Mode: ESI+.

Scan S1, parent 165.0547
[79.055, 0.08] C6H7+ (loss of C3H2O3)
[81.070, 0.11] C6H9+ (loss of C3O3)
[91.055, 0.17] C7H7+ (loss of C2H2O3)
[93.070, 0.04] C7H9+ (loss of C2O3)
[95.050, 0.34] C6H7O+ (loss of C3H2O2)
[95.086, 0.12]
[105.034, 1.00] C7H5O+ (loss of C2H4O2)
[105.070, 0.07]
[107.049, 0.08] C7H7O+ (loss of C2H2O2)
[107.086, 0.06]
[109.065, 0.14] C7H9O+ (loss of C2O2)
[109.101, 0.13]
[119.086, 0.10]
[122.036, 0.04]
[123.081, 0.07]
[123.117, 0.05]
[137.060, 0.75] C8H9O2+ (loss of CO)
[137.096, 0.12]
[147.117, 0.07]
[165.055, 0.58] C9H9O3+ (precursor)
Call: The ion is C9H9O3+. Confidence 1.00. Retention 602 s.

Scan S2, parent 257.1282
[92.049, 0.04] C6H6N+
[120.045, 0.03] C7H6NO+
[169.089, 0.03]
[184.076, 0.03] C12H10NO+ (loss of C3H7NO)
[184.112, 0.08] C13H14N+ (loss of C2H3NO2)
[185.107, 0.03] C12H13N2+ (loss of C3H4O2)
[186.115, 0.07] C12H14N2+•
[187.087, 0.03] C11H11N2O+ (loss of C4H6O)
[197.084, 0.07] C13H11NO+•
[199.085, 0.03]
[200.094, 0.13] C12H12N2O+•
[201.102, 0.04] C12H13N2O+ (loss of C3H4O)
[201.139, 0.16] C13H17N2+ (loss of C2O2)
[211.086, 0.04] C13H11N2O+ (loss of C2H6O)
[212.107, 0.15] C14H14NO+ (loss of CH3NO)
[213.066, 0.08] C12H9N2O2+ (loss of C3H8)
[213.101, 0.06]
[214.108, 0.09]
[227.082, 0.07] C13H11N2O2+ (loss of C2H6)
[228.089, 0.21]
[229.098, 0.26] C13H13N2O2+ (loss of C2H4)
[229.133, 0.65] C14H17N2O+ (loss of CO)
[239.118, 0.03] C15H15N2O+ (loss of H2O)
[240.102, 0.05] C15H14NO2+ (loss of NH3)
[241.097, 0.10] C14H13N2O2+ (loss of CH4)
[242.105, 0.25] C14H14N2O2+•
[257.128, 1.00] C15H17N2O2+ (precursor)
Call: The ion is C15H17N2O2+. Confidence 1.00. Retention 606 s.

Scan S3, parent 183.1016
[81.071, 0.28] C6H9+
[83.050, 0.10] C5H7O+
[83.086, 0.09] C6H11+
[85.065, 0.07] C5H9O+ (loss of C5H6O2)
[91.055, 0.11] C7H7+ (loss of C3H8O3)
[93.070, 0.07] C7H9+ (loss of C3H6O3)
[95.050, 0.09] C6H7O+ (loss of C4H8O2)
[95.086, 0.25] C7H11+ (loss of C3H4O3)
[105.070, 0.07] C8H9+ (loss of C2H6O3)
[107.086, 0.11] C8H11+ (loss of C2H4O3)
[109.065, 0.06] C7H9O+ (loss of C3H6O2)
[109.102, 1.00] C8H13+ (loss of C2H2O3)
[111.044, 0.18] C6H7O2+ (loss of C4H8O)
[113.964, 0.18]
[118.028, 0.07]
[118.968, 0.10]
[119.086, 0.12] C9H11+ (loss of CH2O2 + H2O)
[123.044, 0.08] C7H7O2+ (loss of C3H8O)
[123.081, 0.19] C8H11O+ (loss of C2H4O2)
[123.117, 0.11]
[131.974, 0.11]
[133.101, 0.08]
[137.096, 0.12] C9H13O+ (loss of CH2O2)
[141.070, 0.09]
[155.086, 0.10]
[160.075, 0.08]
[173.117, 0.13]
[183.102, 0.39] C10H15O3+ (precursor)
Call: The ion is C10H15O3+. Confidence 1.00. Retention 611 s.
Structure candidates for C10H14O3 [M+H]+, most likely first: Furfuryl pentanoate, CCCCC(=O)OCc1ccco1, p=0.17 | Camphoric anhydride, CC12CCC(C(=O)OC1=O)C2(C)C, p=0.07 | other, p=0.76

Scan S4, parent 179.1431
[79.055, 0.40] C6H7+
[81.071, 0.41] C6H9+ (loss of C6H10O)
[83.050, 0.15] C5H7O+ (loss of C7H12)
[91.055, 0.24] C7H7+ (loss of C5H12O)
[93.070, 0.70] C7H9+ (loss of C5H10O)
[95.050, 0.18] C6H7O+ (loss of C6H12)
[95.086, 0.39] C7H11+ (loss of C5H8O)
[97.065, 0.18] C6H9O+ (loss of C6H10)
[105.070, 0.20] C8H9+ (loss of C4H10O)
[107.086, 0.98] C8H11+ (loss of C4H8O)
[109.101, 0.16] C8H13+ (loss of C4H6O)
[111.081, 0.18] C7H11O+ (loss of C5H8)
[116.972, 0.75]
[121.065, 0.43] C8H9O+ (loss of C4H10)
[121.084, 0.29]
[121.101, 1.00] C9H13+ (loss of C3H6O)
[123.081, 0.71] C8H11O+ (loss of C4H8)
[123.117, 0.14] C9H15+ (loss of C3H4O)
[125.060, 0.21]
[135.081, 0.19] C9H11O+ (loss of C3H8)
[135.117, 0.48] C10H15+ (loss of C2H4O)
[139.075, 0.18]
[139.988, 0.20]
[145.101, 0.18] C11H13+ (loss of CH6O)
[149.096, 0.14] C10H13O+ (loss of C2H6)
[163.076, 0.13]
[163.112, 0.48] C11H15O+ (loss of CH4)
[163.148, 0.22]
Call: The ion is C12H19O+. Confidence 1.00. Retention 615 s.

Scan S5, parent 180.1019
[70.066, 0.70] C4H8N+
[72.081, 0.13] C4H10N+
[80.050, 0.08] C5H6N+
[81.071, 0.26] C6H9+ (loss of C4H5NO2)
[82.066, 0.12] C5H8N+ (loss of C5H6O2)
[83.050, 0.13] C5H7O+ (loss of C5H7NO)
[93.071, 0.09] C7H9+ (loss of C3H5NO2)
[94.066, 0.15] C6H8N+ (loss of C4H6O2)
[94.074, 0.10]
[95.086, 0.13] C7H11+ (loss of C3H3NO2)
[98.061, 0.66] C5H8NO+ (loss of C5H6O)
[107.086, 0.14] C8H11+ (loss of C2H3NO2)
[108.081, 0.20] C7H10N+ (loss of C3H4O2)
[108.089, 0.15]
[112.076, 0.09] C6H10NO+ (loss of C4H4O)
[114.055, 0.09] C5H8NO2+ (loss of C5H6)
[114.092, 0.30] C6H12NO+ (loss of C4H2O)
[122.104, 0.23]
[123.081, 0.09] C8H11O+ (loss of C2H3NO)
[123.117, 0.30]
[125.024, 0.12]
[136.076, 0.34] C8H10NO+ (loss of C2H4O)
[136.112, 0.74] C9H14N+ (loss of CO2)
[140.071, 1.00] C7H10NO2+ (loss of C3H4)
[143.034, 0.60]
[150.091, 0.11]
[164.016, 0.15]
[164.070, 0.21]
Call: The ion is C10H14NO2+. Confidence 0.98. Retention 618 s.

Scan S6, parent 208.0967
[84.960, 0.12]
[101.060, 1.00] C5H9O2+
[106.066, 0.04] C7H8N+
[108.045, 0.04] C6H6NO+
[112.040, 0.05] C5H6NO2+ (loss of C6H8O)
[120.081, 0.13] C8H10N+ (loss of C3H4O3)
[134.096, 0.22] C9H12N+ (loss of C2H2O3)
[143.997, 0.04]
[148.076, 0.22] C9H10NO+ (loss of C2H4O2)
[149.060, 0.05] C9H9O2+ (loss of C2H5NO)
[149.084, 0.05]
[150.091, 0.05]
[152.070, 0.06] C8H10NO2+ (loss of C3H4O)
[162.054, 0.06]
[162.091, 0.22] C10H12NO+ (loss of CH2O2)
[180.102, 0.54] C10H14NO2+ (loss of CO)
[185.071, 0.05]
[208.098, 0.13] C11H14NO3+ (precursor)
Call: The ion is C11H14NO3+. Confidence 0.99. Retention 619 s.

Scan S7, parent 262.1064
[87.045, 0.18] C4H7O2+
[91.055, 0.08] C7H7+
[103.055, 0.08] C8H7+
[105.070, 0.14] C8H9+
[115.039, 0.56] C5H7O3+
[118.065, 0.06] C8H8N+
[119.049, 0.22] C8H7O+
[120.081, 1.00] C8H10N+
[121.065, 0.06] C8H9O+
[146.060, 0.06] C9H8NO+
[146.096, 0.09] C10H12N+
[156.081, 0.08] C11H10N+
[160.075, 0.06] C10H10NO+
[174.091, 0.09] C11H12NO+ (loss of C3H4O3)
[184.076, 0.12] C12H10NO+ (loss of C2H6O3)
[202.086, 0.42] C12H12NO2+ (loss of C2H4O2)
[216.102, 0.09] C13H14NO2+ (loss of CH2O2)
[220.060, 0.08]
[230.081, 0.13] C13H12NO3+ (loss of CH4O)
Call: The ion is C14H16NO4+. Confidence 0.96. Retention 620 s.

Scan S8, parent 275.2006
[79.055, 0.17] C6H7+
[81.070, 0.23] C6H9+
[91.055, 0.26] C7H7+
[93.070, 0.23] C7H9+
[95.086, 0.16] C7H11+
[105.070, 0.40] C8H9+
[107.086, 0.19] C8H11+
[109.102, 0.09] C8H13+
[117.070, 0.09] C9H9+
[119.086, 0.28] C9H11+
[121.101, 0.13] C9H13+
[131.086, 0.14] C10H11+
[133.101, 0.31] C10H13+
[135.080, 0.07] C9H11O+
[135.117, 0.07] C10H15+
[145.101, 0.18] C11H13+
[147.117, 0.22] C11H15+
[149.096, 0.11] C10H13O+
[159.117, 0.13] C12H15+
[161.132, 0.07] C12H17+
[163.112, 0.12] C11H15O+
[173.132, 0.07] C13H17+
[215.143, 0.27] C15H19O+ (loss of C3H8O)
[233.081, 0.21]
[239.179, 0.10] C18H23+ (loss of 2 H2O)
[247.205, 0.07] C17H27O+ (loss of CO)
[257.190, 0.16] C18H25O+ (loss of H2O)
[275.201, 1.00] C18H27O2+ (precursor)
Call: The ion is C18H27O2+. Class: Fatty Acyls. Confidence 1.00. Retention 628 s.

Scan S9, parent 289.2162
[79.055, 0.17] C6H7+
[81.070, 0.61] C6H9+
[83.086, 0.15] C6H11+
[91.055, 0.40] C7H7+
[93.070, 0.40] C7H9+
[95.086, 0.39] C7H11+
[105.070, 0.77] C8H9+
[107.086, 0.40] C8H11+
[109.102, 0.29] C8H13+
[117.070, 0.11] C9H9+
[119.086, 0.50] C9H11+
[121.101, 0.17] C9H13+
[123.117, 0.23] C9H15+
[131.086, 0.23] C10H11+
[133.101, 0.69] C10H13+
[135.117, 0.13] C10H15+
[145.101, 0.39] C11H13+
[147.117, 0.45] C11H15+
[149.132, 0.09] C11H17+
[151.112, 0.15] C10H15O+
[159.117, 0.25] C12H15+
[161.132, 0.15] C12H17+
[171.117, 0.09] C13H15+
[173.132, 0.16] C13H17+
[239.179, 0.11] C18H23+ (loss of CH6O2)
[257.190, 0.26] C18H25O+ (loss of CH4O)
[271.242, 0.10]
[289.216, 1.00] C19H29O2+ (precursor)
Call: The ion is C19H29O2+. Confidence 1.00. Retention 629 s.

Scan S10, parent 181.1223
[71.050, 0.15] C4H7O+
[79.055, 0.19] C6H7+
[81.071, 1.00] C6H9+
[83.050, 0.30] C5H7O+ (loss of C6H10O)
[83.086, 0.14] C6H11+ (loss of C5H6O2)
[85.065, 0.24] C5H9O+ (loss of C6H8O)
[91.055, 0.22] C7H7+ (loss of C4H10O2)
[93.070, 0.24] C7H9+ (loss of C4H8O2)
[95.050, 0.22] C6H7O+ (loss of C5H10O)
[95.086, 0.71] C7H11+ (loss of C4H6O2)
[97.065, 0.16] C6H9O+ (loss of C5H8O)
[105.070, 0.28] C8H9+ (loss of C3H8O2)
[107.086, 0.38] C8H11+ (loss of C3H6O2)
[109.065, 0.25] C7H9O+ (loss of C4H8O)
[109.102, 0.84] C8H13+ (loss of C3H4O2)
[111.044, 0.36] C6H7O2+ (loss of C5H10)
[113.964, 0.67]
[118.968, 0.48]
[123.081, 0.55] C8H11O+ (loss of C3H6O)
[123.117, 0.53] C9H15+ (loss of C2H2O2)
[125.096, 0.23] C8H13O+ (loss of C3H4O)
[131.974, 0.41]
[133.101, 0.30] C10H13+ (loss of CH4O2)
[137.096, 0.17] C9H13O+ (loss of C2H4O)
[141.070, 0.26]
[141.091, 0.26] C8H13O2+ (loss of C3H4)
[151.112, 0.19] C10H15O+ (loss of CH2O)
[155.086, 0.23]
Call: The ion is C11H17O2+. Confidence 0.92. Retention 631 s.

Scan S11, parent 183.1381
[71.050, 0.12] C4H7O+
[79.055, 0.37] C6H7+
[81.071, 0.17] C6H9+
[83.050, 0.16] C5H7O+
[83.086, 0.23] C6H11+
[84.045, 0.11]
[91.055, 0.34] C7H7+ (loss of C4H12O2)
[93.070, 1.00] C7H9+ (loss of C4H10O2)
[95.086, 0.13] C7H11+ (loss of C4H8O2)
[97.065, 0.17] C6H9O+ (loss of C5H10O)
[97.102, 0.11] C7H13+ (loss of C4H6O2)
[105.070, 0.11] C8H9+ (loss of C3H10O2)
[107.086, 0.63] C8H11+ (loss of C3H8O2)
[109.102, 0.15] C8H13+ (loss of C3H6O2)
[111.045, 0.49] C6H7O2+ (loss of C5H12)
[111.081, 0.20] C7H11O+ (loss of C4H8O)
[121.101, 0.13] C9H13+ (loss of C2H6O2)
[125.096, 0.13] C8H13O+ (loss of C3H6O)
[128.063, 0.09]
[129.070, 0.27]
[135.081, 0.20] C9H11O+ (loss of C2H8O)
[135.117, 0.10] C10H15+ (loss of CH4O2)
[141.070, 0.11]
[142.078, 0.12]
[143.086, 0.31]
[153.091, 0.23] C9H13O2+ (loss of C2H6)
[157.101, 0.28]
[170.109, 0.13]
Call: The ion is C11H19O2+. Confidence 0.99. Retention 635 s.

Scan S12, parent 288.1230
[101.060, 0.80] C5H9O2+
[159.068, 0.08]
[160.076, 0.12] C10H10NO+
[162.055, 0.08] C9H8NO2+
[172.076, 0.04] C11H10NO+
[200.107, 0.05] C13H14NO+ (loss of C3H4O3)
[228.102, 0.64] C14H14NO2+ (loss of C2H4O2)
[260.128, 1.00] C15H18NO3+ (loss of CO)
[288.123, 0.21] C16H18NO4+ (precursor)
Call: The ion is C16H18NO4+. Confidence 0.99. Retention 635 s.

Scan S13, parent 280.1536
[86.097, 1.00] C5H12N+
[103.055, 0.04] C8H7+
[120.081, 0.26] C8H10N+
[121.065, 0.07] C8H9O+
[132.102, 0.12] C6H14NO2+
[166.086, 0.05] C9H12NO2+
[219.057, 0.05]
[220.060, 0.10]
[234.149, 0.41] C14H20NO2+ (loss of CH2O2)
Call: The ion is C15H22NO4+. Confidence 1.00. Retention 637 s.

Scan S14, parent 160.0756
[115.055, 0.07] C9H7+ (loss of CH3NO)
[117.058, 0.03]
[118.065, 0.09] C8H8N+ (loss of C2H2O)
[132.045, 0.24] C8H6NO+ (loss of C2H4)
[132.081, 0.38] C9H10N+ (loss of CO)
[142.065, 0.15] C10H8N+ (loss of H2O)
[160.076, 1.00] C10H10NO+ (precursor)
Call: The ion is C10H10NO+. Confidence 1.00. Retention 640 s.

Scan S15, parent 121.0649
[91.055, 0.38] C7H7+ (loss of CH2O)
[93.070, 1.00] C7H9+ (loss of CO)
[95.050, 0.16] C6H7O+ (loss of C2H2)
[121.065, 0.15] C8H9O+ (precursor)
Call: The ion is C8H9O+. Class: Benzene and substituted derivatives. Confidence 1.00. Retention 640 s.

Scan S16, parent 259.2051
[71.086, 0.14] C5H11+
[79.055, 0.16] C6H7+
[81.071, 0.19] C6H9+
[91.055, 0.28] C7H7+
[93.070, 0.17] C7H9+
[95.050, 0.16] C6H7O+
[95.086, 0.15] C7H11+
[105.070, 0.68] C8H9+
[117.070, 0.31] C9H9+
[119.086, 0.26] C9H11+
[129.070, 0.25] C10H9+
[131.086, 0.26] C10H11+
[133.101, 0.18] C10H13+
[143.086, 0.34] C11H11+
[145.101, 0.67] C11H13+
[147.117, 0.28] C11H15+
[157.101, 0.20] C12H13+
[159.117, 0.20] C12H15+
[161.132, 0.35] C12H17+ (loss of C6H10O)
[171.117, 0.26] C13H15+ (loss of C5H12O)
[173.133, 0.21] C13H17+ (loss of C5H10O)
[175.112, 0.19] C12H15O+ (loss of C6H12)
[175.148, 0.19] C13H19+ (loss of C5H8O)
[185.132, 0.21] C14H17+ (loss of C4H10O)
[199.148, 0.18] C15H19+ (loss of C3H8O)
[227.070, 0.25]
[241.195, 0.46] C18H25+ (loss of H2O)
[259.206, 1.00] C18H27O+ (precursor)
Call: The ion is C18H27O+. Class: Fatty Acyls. Confidence 1.00. Retention 644 s.

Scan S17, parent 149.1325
[79.055, 0.25] C6H7+ (loss of C5H10)
[81.070, 0.60] C6H9+ (loss of C5H8)
[83.086, 0.04] C6H11+ (loss of C5H6)
[91.055, 0.06] C7H7+ (loss of C4H10)
[93.070, 0.53] C7H9+ (loss of C4H8)
[95.050, 0.03]
[95.086, 0.09] C7H11+ (loss of C4H6)
[105.070, 0.03] C8H9+ (loss of C3H8)
[107.086, 0.49] C8H11+ (loss of C3H6)
[121.029, 0.05]
[121.101, 0.20] C9H13+ (loss of C2H4)
[149.132, 1.00] C11H17+ (precursor)
Call: The ion is C11H17+. Confidence 1.00. Retention 645 s.

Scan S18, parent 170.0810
[71.013, 0.04] C3H3O2+ (loss of C5H9NO)
[72.081, 1.00] C4H10N+ (loss of C4H2O3)
[99.008, 0.65] C4H3O3+ (loss of C4H9N)
[170.081, 0.33] C8H12NO3+ (precursor)
Call: The ion is C8H12NO3+. Confidence 1.00. Retention 646 s.

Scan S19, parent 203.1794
[79.055, 0.05] C6H7+
[81.070, 0.26] C6H9+
[91.055, 0.06] C7H7+
[93.070, 0.13] C7H9+
[95.086, 0.49] C7H11+
[97.102, 0.03] C7H13+
[105.070, 0.23] C8H9+ (loss of C7H14)
[107.086, 0.32] C8H11+ (loss of C7H12)
[109.101, 0.32] C8H13+ (loss of C7H10)
[119.086, 0.20] C9H11+ (loss of C6H12)
[121.101, 0.14] C9H13+ (loss of C6H10)
[123.117, 0.06] C9H15+ (loss of C6H8)
[125.096, 0.02]
[133.101, 0.21] C10H13+ (loss of C5H10)
[135.117, 0.03] C10H15+ (loss of C5H8)
[147.117, 0.41] C11H15+ (loss of C4H8)
[161.132, 0.15] C12H17+ (loss of C3H6)
[175.148, 0.09] C13H19+ (loss of C2H4)
[203.179, 1.00] C15H23+ (precursor)
Call: The ion is C15H23+. Confidence 1.00. Retention 646 s.

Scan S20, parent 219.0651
[81.071, 0.08]
[83.050, 0.10] C5H7O+
[91.055, 0.11] C7H7+
[93.070, 0.09]
[95.086, 0.10]
[103.055, 0.06] C8H7+
[105.070, 0.36] C8H9+
[107.050, 0.07] C7H7O+
[107.086, 0.14]
[109.102, 0.07]
[117.070, 0.06] C9H9+
[119.049, 0.20] C8H7O+
[119.086, 0.09] C9H11+ (loss of C3O4)
[121.065, 0.06] C8H9O+ (loss of C4H2O3)
[121.101, 0.10]
[131.086, 0.09] C10H11+ (loss of C2O4)
[133.101, 0.09]
[135.081, 0.13] C9H11O+ (loss of C3O3)
[135.117, 0.06]
[145.101, 0.12]
[159.081, 0.10]
[159.117, 0.14]
[161.133, 0.08]
[163.075, 0.38] C10H11O2+ (loss of C2O2)
[173.133, 0.07]
[191.070, 0.27] C11H11O3+ (loss of CO)
[201.164, 0.11]
[219.065, 1.00] C12H11O4+ (precursor)
Call: The ion is C12H11O4+. Confidence 0.99. Retention 654 s.

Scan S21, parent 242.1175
[165.070, 0.16] C13H9+ (loss of C2H7NO2)
[180.081, 0.13] C13H10N+ (loss of C2H6O2)
[182.097, 1.00] C13H12N+ (loss of C2H4O2)
[242.118, 0.51] C15H16NO2+ (precursor)
Call: The ion is C15H16NO2+. Confidence 1.00. Retention 655 s.

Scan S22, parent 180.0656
[79.055, 0.08] C6H7+
[80.050, 0.10] C5H6N+
[96.045, 0.07] C5H6NO+ (loss of C4H4O2)
[106.066, 0.25] C7H8N+ (loss of C2H2O3)
[108.045, 1.00] C6H6NO+ (loss of C3H4O2)
[120.081, 0.11]
[121.052, 0.07]
[121.065, 0.07] C8H9O+ (loss of CHNO2)
[124.076, 0.04] C7H10NO+ (loss of C2O2)
[134.060, 0.39] C8H8NO+ (loss of CH2O2)
[152.071, 0.48] C8H10NO2+ (loss of CO)
[180.065, 0.19] C9H10NO3+ (precursor)
Call: The ion is C9H10NO3+. Confidence 1.00. Retention 660 s.
Structure candidates, most likely first: alapyridaine, CC(C(=O)[O-])[n+]1cc(O)ccc1CO as [M+H-H2O]+, p=0.04 | 2-[2-formyl-5-(hydroxymethyl)pyrrol-1-yl]propanoic acid, CC(C(=O)O)n1c(C=O)ccc1CO as [M+H-H2O]+ (in silico), p=0.04 | CC1C(=O)OCc2ccc(C=O)n21 as [M+H]+, p=0.03 | other, p=0.89

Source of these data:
Study organism: Streptomyces
MS platform: Q Exactive
Sample metadata: extract: methanol
Dataset: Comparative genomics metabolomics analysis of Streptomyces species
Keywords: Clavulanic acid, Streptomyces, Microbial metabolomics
